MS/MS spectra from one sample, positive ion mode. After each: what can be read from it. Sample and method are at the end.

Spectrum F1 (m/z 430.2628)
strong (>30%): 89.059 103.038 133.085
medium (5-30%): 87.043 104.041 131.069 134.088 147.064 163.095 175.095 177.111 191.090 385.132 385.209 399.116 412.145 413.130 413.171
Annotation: C18H40NO10+; most likely C18H36O10 as [M+NH4]+. No structure assigned. Eluted at 3.3 min.
Peaks: 87.043 C4H7O2+; 89.059 C4H9O2+; 103.038 C4H7O3+; 131.069 C6H11O3+; 133.085 C6H13O3+; 147.064 C6H11O4+; 163.095 C7H15O4+; 175.095 C8H15O4+; 177.111 C8H17O4+; 191.090 C8H15O5+
Possible structures for C18H36O10 [M+NH4]+ (probability): CCOC(=O)COCCOCCOCCOCCOCCOCCOCCO (0.35); COC(=O)CCOCCOCCOCCOCCOCCOCCOCCO (0.13); other (0.52)

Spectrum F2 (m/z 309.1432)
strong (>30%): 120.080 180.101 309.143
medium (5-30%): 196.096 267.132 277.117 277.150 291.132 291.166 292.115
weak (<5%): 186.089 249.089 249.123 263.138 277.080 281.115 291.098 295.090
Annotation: C15H21N2O5+; most likely C15H20N2O5 as [M+H]+. No structure assigned. Eluted at 3.5 min.
Peaks: 120.080 C8H10N+; 180.101 C10H14NO2+; 186.089 C12H12NO+; 196.096 C10H14NO3+; 263.138 C14H19N2O3+; 267.132 C13H19N2O4+; 277.117 C14H17N2O4+; 291.132 C15H19N2O4+; 292.115 C15H18NO5+; 309.143 precursor
Possible structures for C15H20N2O5 [M+H]+ (probability): COC(=O)C(Cc1ccccc1)NC(=O)CCC(N)C(=O)O (in silico) (0.15); other (0.85)

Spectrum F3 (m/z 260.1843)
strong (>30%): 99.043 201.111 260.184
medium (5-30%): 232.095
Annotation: Composition C13H26NO4+; not identified further. Eluted at 3.6 min.
Peaks: 99.043 C5H7O2+; 201.111 C10H17O4+; 260.184 precursor
Possible structures for C13H26NO4 [M]+ (probability): [4-carboxy-3-(3-methylbutanoyloxy)butyl]-trimethylazanium, CC(C)CC(=O)OC(CC[N+](C)(C)C)CC(=O)O (0.08); (4-carboxy-3-pentanoyloxybutyl)-trimethylazanium, CCCCC(=O)OC(CC[N+](C)(C)C)CC(=O)O (0.05); other (0.87)

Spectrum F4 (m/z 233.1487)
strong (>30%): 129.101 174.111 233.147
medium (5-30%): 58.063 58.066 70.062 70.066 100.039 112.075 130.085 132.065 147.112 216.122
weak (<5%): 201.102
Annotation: Composition C10H21N2O4+; not identified further. Class: Carboxylic acids and derivatives. Eluted at 3.8 min.
Peaks: 100.039 C4H6NO2+; 112.075 C6H10NO+; 129.101 C6H13N2O+; 130.085 C6H12NO2+; 132.065 C5H10NO3+; 147.112 C6H15N2O2+; 174.111 C8H16NO3+; 216.122 C10H18NO4+; 233.147 precursor

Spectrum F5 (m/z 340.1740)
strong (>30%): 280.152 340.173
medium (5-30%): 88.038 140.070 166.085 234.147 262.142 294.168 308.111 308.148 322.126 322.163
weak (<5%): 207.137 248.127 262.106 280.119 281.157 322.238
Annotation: C17H26NO6+; most likely C17H25NO6 as [M+H]+. No structure assigned. Eluted at 3.9 min.
Peaks: 88.038 C3H6NO2+; 140.070 C7H10NO2+; 166.085 C9H12NO2+; 207.137 C13H19O2+; 234.147 C14H20NO2+; 248.127 C14H18NO3+; 262.106 C14H16NO4+; 262.142 C15H20NO3+; 280.152 C15H22NO4+; 294.168 C16H24NO4+; 308.148 C16H22NO5+; 322.163 C17H24NO5+; 340.173 precursor

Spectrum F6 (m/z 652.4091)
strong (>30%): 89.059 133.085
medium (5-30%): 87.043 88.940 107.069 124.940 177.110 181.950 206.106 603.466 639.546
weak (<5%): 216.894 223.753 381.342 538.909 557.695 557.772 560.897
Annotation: Composition C28H62NO15+; not identified further. This ion alone may not settle the call. Eluted at 4.3 min.
Peaks: 87.043 C4H7O2+; 89.059 C4H9O2+; 107.069 C4H11O3+; 133.085 C6H13O3+; 177.110 C8H17O4+

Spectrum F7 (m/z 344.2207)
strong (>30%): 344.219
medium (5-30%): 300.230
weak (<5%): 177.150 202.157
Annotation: C21H30NO3+; most likely C21H29NO3 as [M+H]+. No structure assigned. Class: Pyridines and derivatives. Eluted at 4.5 min.
Peaks: 202.157 C14H20N+; 300.230 C20H30NO+; 344.219 precursor
Possible structures for C21H29NO3 [M+H]+ (probability): CCc1cc(CCC2(C3CCCC3)CC(=O)CC(=O)O2)cc(CC)n1 (0.30); other (0.70)

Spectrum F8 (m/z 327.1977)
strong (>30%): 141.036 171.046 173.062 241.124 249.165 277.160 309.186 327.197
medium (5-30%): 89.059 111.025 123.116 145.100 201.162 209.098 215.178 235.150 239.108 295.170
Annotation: Composition C18H31O3S+; not identified further. Eluted at 4.6 min.
Peaks: 111.025 C6H7S+; 123.116 C9H15+; 141.036 C7H9OS+; 145.100 C11H13+; 171.046 C8H11O2S+; 173.062 C8H13O2S+; 201.162 C15H21+; 209.098 C12H17OS+; 215.178 C16H23+; 235.150 C15H23S+; 239.108 C13H19O2S+; 241.124 C13H21O2S+; 249.165 C16H25S+; 277.160 C17H25OS+; 295.170 C17H27O2S+; 309.186 C18H29O2S+; 327.197 precursor

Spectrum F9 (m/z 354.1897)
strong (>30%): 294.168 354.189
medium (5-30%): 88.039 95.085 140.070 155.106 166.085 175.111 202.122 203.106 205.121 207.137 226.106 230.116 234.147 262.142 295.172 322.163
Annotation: C18H28NO6+; most likely C18H27NO6 as [M+H]+. No structure assigned. Eluted at 4.9 min.
Peaks: 88.039 C3H6NO2+; 95.085 C7H11+; 140.070 C7H10NO2+; 155.106 C9H15O2+; 166.085 C9H12NO2+; 175.111 C12H15O+; 202.122 C13H16NO+; 203.106 C13H15O2+; 205.121 C13H17O2+; 207.137 C13H19O2+; 226.106 C11H16NO4+; 234.147 C14H20NO2+; 262.142 C15H20NO3+; 294.168 C16H24NO4+; 322.163 C17H24NO5+; 354.189 precursor
Possible structures for C18H27NO6 [M+H]+ (probability): COC(=O)CC1C(C(C)=CC=CC(C)C(=O)OC)CNC1C(=O)OC (in silico) (0.14); other (0.86)

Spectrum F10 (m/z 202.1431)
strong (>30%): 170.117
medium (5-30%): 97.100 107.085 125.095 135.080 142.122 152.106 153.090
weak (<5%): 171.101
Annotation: C10H20NO3+; most likely C10H19NO3 as [M+H]+. No structure assigned. Class: Fatty Acyls. Eluted at 4.9 min.
Peaks: 97.100 C7H13+; 107.085 C8H11+; 125.095 C8H13O+; 135.080 C9H11O+; 142.122 C8H16NO+; 152.106 C9H14NO+; 153.090 C9H13O2+; 170.117 C9H16NO2+; 171.101 C9H15O3+
Possible structures for C10H19NO3 [M+H]+ (probability): methyl 9-amino-9-oxononanoate, COC(=O)CCCCCCCC(N)=O (0.42); 10-amino-10-oxodecanoic acid, NC(=O)CCCCCCCCC(=O)O (0.03); 8-amino-3,6-dimethyl-8-oxooctanoic acid, CC(CCC(C)CC(=O)O)CC(N)=O (0.03); other (0.52)

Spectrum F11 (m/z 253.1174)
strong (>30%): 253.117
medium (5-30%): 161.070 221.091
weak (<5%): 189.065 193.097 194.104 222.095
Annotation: C12H17N2O4+; most likely C12H16N2O4 as [M+H]+. No structure assigned. Eluted at 5.0 min.
Peaks: 161.070 C9H9N2O+; 189.065 C10H9N2O2+; 193.097 C10H13N2O2+; 194.104 C10H14N2O2+•; 221.091 C11H13N2O3+; 253.117 precursor
Possible structures for C12H16N2O4 [M+H]+ (probability): COC(=O)Nc1cc(C)c(NC(=O)OC)cc1C (in silico) (0.11); methyl 3-[5-(3-methoxy-3-oxopropyl)pyrazin-2-yl]propanoate, COC(=O)CCc1cnc(CCC(=O)OC)cn1 (0.07); COC(=O)CCc1cnc(CCC(=O)OC)nc1 (0.03); other (0.79)

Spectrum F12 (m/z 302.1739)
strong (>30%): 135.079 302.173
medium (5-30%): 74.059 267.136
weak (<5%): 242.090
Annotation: Composition C18H24NO3+; not identified further. Eluted at 5.0 min.
Peaks: 74.059 C3H8NO+; 135.079 C9H11O+; 267.136 C18H19O2+; 302.173 precursor

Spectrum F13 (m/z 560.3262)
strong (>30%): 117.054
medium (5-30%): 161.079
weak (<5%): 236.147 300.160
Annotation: C24H50NO13+; most likely C24H46O13 as [M+NH4]+. No structure assigned. Eluted at 5.1 min.
Peaks: 117.054 C5H9O3+; 161.079 C7H13O4+; 236.147 C10H22NO5+
Possible structures for C24H46O13 [M+NH4]+ (probability): CCOC(=O)CCOCCOCCOCCOCCOCCOCCOCCOCCOCC(=O)OC (0.39); COC(=O)CCOCCOCCOCCOCCOCCOCCOCCOCCOCCC(=O)OC (0.05); other (0.56)

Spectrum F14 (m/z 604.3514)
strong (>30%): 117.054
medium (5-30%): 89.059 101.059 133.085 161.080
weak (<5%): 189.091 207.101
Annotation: C26H54NO14+; most likely C26H50O14 as [M+NH4]+. No structure assigned. Eluted at 5.2 min.
Peaks: 89.059 C4H9O2+; 101.059 C5H9O2+; 117.054 C5H9O3+; 133.085 C6H13O3+; 161.080 C7H13O4+; 207.101 C12H15O3+
Possible structures for C26H50O14 [M+NH4]+ (probability): CCOC(=O)CCOCCOCCOCCOCCOCCOCCOCCOCCOCCOCC(=O)OC (0.46); COC(=O)CCOCCOCCOCCOCCOCCOCCOCCOCCOCCOCCC(=O)OC (0.14); other (0.40)

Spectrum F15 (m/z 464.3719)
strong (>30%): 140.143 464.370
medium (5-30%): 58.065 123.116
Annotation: Composition C28H50NO4+; not identified further. Eluted at 5.3 min.
Peaks: 58.065 C3H8N+; 123.116 C9H15+; 140.143 C9H18N+; 464.370 precursor

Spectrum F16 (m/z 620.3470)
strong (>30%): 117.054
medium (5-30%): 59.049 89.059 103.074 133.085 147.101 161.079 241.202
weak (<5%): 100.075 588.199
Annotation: C26H54NO15+; most likely C26H50O15 as [M+NH4]+. No structure assigned. Eluted at 5.4 min.
Peaks: 59.049 C3H7O+; 89.059 C4H9O2+; 103.074 C5H11O2+; 117.054 C5H9O3+; 133.085 C6H13O3+; 147.101 C7H15O3+; 161.079 C7H13O4+
Possible structures for C26H50O15 [M+NH4]+ (probability): COC(=O)COCCOCCOCCOCCOCCOCCOCCOCCOCCOCCOCC(=O)OC (0.45); O=C(O)CCOCCOCCOCCOCCOCCOCCOCCOCCOCCOCCOCCC(=O)O (0.24); other (0.31)

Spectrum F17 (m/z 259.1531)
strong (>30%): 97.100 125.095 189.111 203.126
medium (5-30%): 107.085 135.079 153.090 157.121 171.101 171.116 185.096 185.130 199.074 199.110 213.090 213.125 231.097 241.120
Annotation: Composition C13H23O5+; not identified further. Eluted at 5.6 min.
Peaks: 97.100 C7H13+; 107.085 C8H11+; 125.095 C8H13O+; 135.079 C9H11O+; 153.090 C9H13O2+; 157.121 C9H17O2+; 171.101 C9H15O3+; 189.111 C9H17O4+; 203.126 C10H19O4+

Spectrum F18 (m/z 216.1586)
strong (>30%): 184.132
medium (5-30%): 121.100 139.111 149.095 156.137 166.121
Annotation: C11H22NO3+; most likely C11H21NO3 as [M+H]+. No structure assigned. Eluted at 5.7 min.
Peaks: 121.100 C9H13+; 139.111 C9H15O+; 149.095 C10H13O+; 156.137 C9H18NO+; 166.121 C10H16NO+; 184.132 C10H18NO2+

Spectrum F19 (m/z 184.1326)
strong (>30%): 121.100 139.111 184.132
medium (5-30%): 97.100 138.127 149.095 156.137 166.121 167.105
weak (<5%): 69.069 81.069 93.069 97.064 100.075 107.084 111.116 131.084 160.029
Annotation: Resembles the [M+H-H2O]+ spectrum of Sebacic acid (O=C(O)CCCCCCCCC(=O)O, m/z 185.1172); the precursor differs by +HN -O. That gives C10H18NO2+. Likely change: O replaced by NH (such as acid to amide). The scaffold is a hypothesis. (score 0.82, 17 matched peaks) Possibly an in-source product of F18. Eluted at 5.7 min.
Peaks: 69.069 C5H9+; 81.069 C6H9+; 93.069 C7H9+; 97.064 C6H9O+; 97.100 C7H13+; 107.084 C8H11+; 111.116 C8H15+; 121.100 C9H13+; 131.084 C10H11+; 138.127 C9H16N+; 139.111 C9H15O+; 149.095 C10H13O+; 156.137 C9H18NO+; 166.121 C10H16NO+; 167.105 C10H15O2+; 184.132 precursor

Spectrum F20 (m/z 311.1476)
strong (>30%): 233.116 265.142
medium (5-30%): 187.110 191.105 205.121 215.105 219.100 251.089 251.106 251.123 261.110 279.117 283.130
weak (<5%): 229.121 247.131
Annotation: C16H23O6+; most likely C16H22O6 as [M+H]+. No structure assigned. Eluted at 5.7 min.
Peaks: 187.110 C13H15O+; 191.105 C12H15O2+; 205.121 C13H17O2+; 215.105 C14H15O2+; 219.100 C13H15O3+; 229.121 C15H17O2+; 233.116 C14H17O3+; 247.131 C15H19O3+; 251.089 C13H15O5+; 261.110 C15H17O4+; 265.142 C15H21O4+

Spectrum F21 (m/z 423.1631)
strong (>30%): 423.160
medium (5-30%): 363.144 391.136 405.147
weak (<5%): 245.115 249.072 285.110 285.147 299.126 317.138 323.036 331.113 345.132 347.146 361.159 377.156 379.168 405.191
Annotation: Composition C21H27O9+; not identified further. Eluted at 5.8 min.
Peaks: 245.115 C15H17O3+; 285.110 C17H17O4+; 285.147 C18H21O3+; 299.126 C18H19O4+; 347.146 C19H23O6+; 377.156 C20H25O7+; 391.136 C20H23O8+; 423.160 precursor

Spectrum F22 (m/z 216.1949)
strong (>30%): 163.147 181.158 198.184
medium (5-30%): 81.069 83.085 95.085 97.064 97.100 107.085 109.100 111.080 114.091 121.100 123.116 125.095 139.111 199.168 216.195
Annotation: Composition C12H26NO2+; not identified further. Eluted at 5.9 min.
Peaks: 81.069 C6H9+; 83.085 C6H11+; 95.085 C7H11+; 97.064 C6H9O+; 97.100 C7H13+; 107.085 C8H11+; 109.100 C8H13+; 111.080 C7H11O+; 114.091 C6H12NO+; 121.100 C9H13+; 123.116 C9H15+; 139.111 C9H15O+; 163.147 C12H19+; 181.158 C12H21O+; 198.184 C12H24NO+; 199.168 C12H23O2+; 216.195 precursor

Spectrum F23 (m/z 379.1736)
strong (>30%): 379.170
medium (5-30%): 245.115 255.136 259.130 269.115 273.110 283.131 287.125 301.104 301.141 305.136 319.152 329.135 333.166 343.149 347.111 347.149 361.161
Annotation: C20H27O7+; most likely C20H26O7 as [M+H]+. No structure assigned. Eluted at 5.9 min.
Peaks: 245.115 C15H17O3+; 255.136 C17H19O2+; 259.130 C16H19O3+; 269.115 C17H17O3+; 273.110 C16H17O4+; 283.131 C18H19O3+; 287.125 C17H19O4+; 301.104 C17H17O5+; 301.141 C18H21O4+; 305.136 C17H21O5+; 319.152 C18H23O5+; 329.135 C19H21O5+; 333.166 C19H25O5+; 361.161 C20H25O6+; 379.170 precursor

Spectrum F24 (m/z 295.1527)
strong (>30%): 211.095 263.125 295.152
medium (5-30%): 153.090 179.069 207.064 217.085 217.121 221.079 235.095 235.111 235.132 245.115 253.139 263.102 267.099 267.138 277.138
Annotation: C16H23O5+; most likely C16H22O5 as [M+H]+. No structure assigned. Eluted at 6.1 min.
Peaks: 153.090 C9H13O2+; 179.069 C10H11O3+; 207.064 C11H11O4+; 211.095 C11H15O4+; 217.085 C13H13O3+; 217.121 C14H17O2+; 221.079 C12H13O4+; 235.095 C13H15O4+; 235.132 C14H19O3+; 245.115 C15H17O3+; 263.125 C15H19O4+; 295.152 precursor

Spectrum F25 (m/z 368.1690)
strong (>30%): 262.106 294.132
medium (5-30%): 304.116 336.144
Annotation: Composition C18H26NO7+; not identified further. Eluted at 6.2 min.
Peaks: 262.106 C14H16NO4+; 294.132 C15H20NO5+; 304.116 C16H18NO5+

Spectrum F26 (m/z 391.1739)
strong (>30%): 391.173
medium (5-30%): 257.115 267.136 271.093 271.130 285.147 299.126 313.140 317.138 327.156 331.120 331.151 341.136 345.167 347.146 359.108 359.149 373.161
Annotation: C21H27O7+; most likely C21H26O7 as [M+H]+. No structure assigned. Eluted at 6.2 min.
Peaks: 257.115 C16H17O3+; 267.136 C18H19O2+; 271.130 C17H19O3+; 285.147 C18H21O3+; 299.126 C18H19O4+; 313.140 C19H21O4+; 327.156 C20H23O4+; 331.151 C19H23O5+; 341.136 C20H21O5+; 345.167 C20H25O5+; 347.146 C19H23O6+; 373.161 C21H25O6+; 391.173 precursor

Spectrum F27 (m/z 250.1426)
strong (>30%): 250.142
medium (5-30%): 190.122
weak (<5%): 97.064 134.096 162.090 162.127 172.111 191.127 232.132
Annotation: Composition C14H20NO3+; not identified further. Eluted at 6.2 min.
Peaks: 97.064 C6H9O+; 134.096 C9H12N+; 162.090 C10H12NO+; 162.127 C11H16N+; 172.111 C12H14N+; 190.122 C12H16NO+; 232.132 C14H18NO2+; 250.142 precursor

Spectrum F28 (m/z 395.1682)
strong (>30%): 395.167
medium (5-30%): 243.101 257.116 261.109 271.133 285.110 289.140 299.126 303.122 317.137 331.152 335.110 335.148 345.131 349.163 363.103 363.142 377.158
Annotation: C20H27O8+; most likely C20H26O8 as [M+H]+. No structure assigned. Eluted at 6.3 min.
Peaks: 257.116 C16H17O3+; 285.110 C17H17O4+; 289.140 C17H21O4+; 331.152 C19H23O5+; 335.110 C17H19O7+; 345.131 C19H21O6+; 363.142 C19H23O7+; 377.158 C20H25O7+; 395.167 precursor

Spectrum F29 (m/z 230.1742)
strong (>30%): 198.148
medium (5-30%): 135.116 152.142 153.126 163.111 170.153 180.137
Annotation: C12H24NO3+; most likely C12H23NO3 as [M+H]+. No structure assigned. Class: Fatty Acyls. Eluted at 6.5 min.
Peaks: 135.116 C10H15+; 152.142 C10H18N+; 153.126 C10H17O+; 163.111 C11H15O+; 170.153 C10H20NO+; 180.137 C11H18NO+; 198.148 C11H20NO2+

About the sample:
Source given for the study: environmental samples
Mass spectrometer: LTQ Orbitrap Elite
This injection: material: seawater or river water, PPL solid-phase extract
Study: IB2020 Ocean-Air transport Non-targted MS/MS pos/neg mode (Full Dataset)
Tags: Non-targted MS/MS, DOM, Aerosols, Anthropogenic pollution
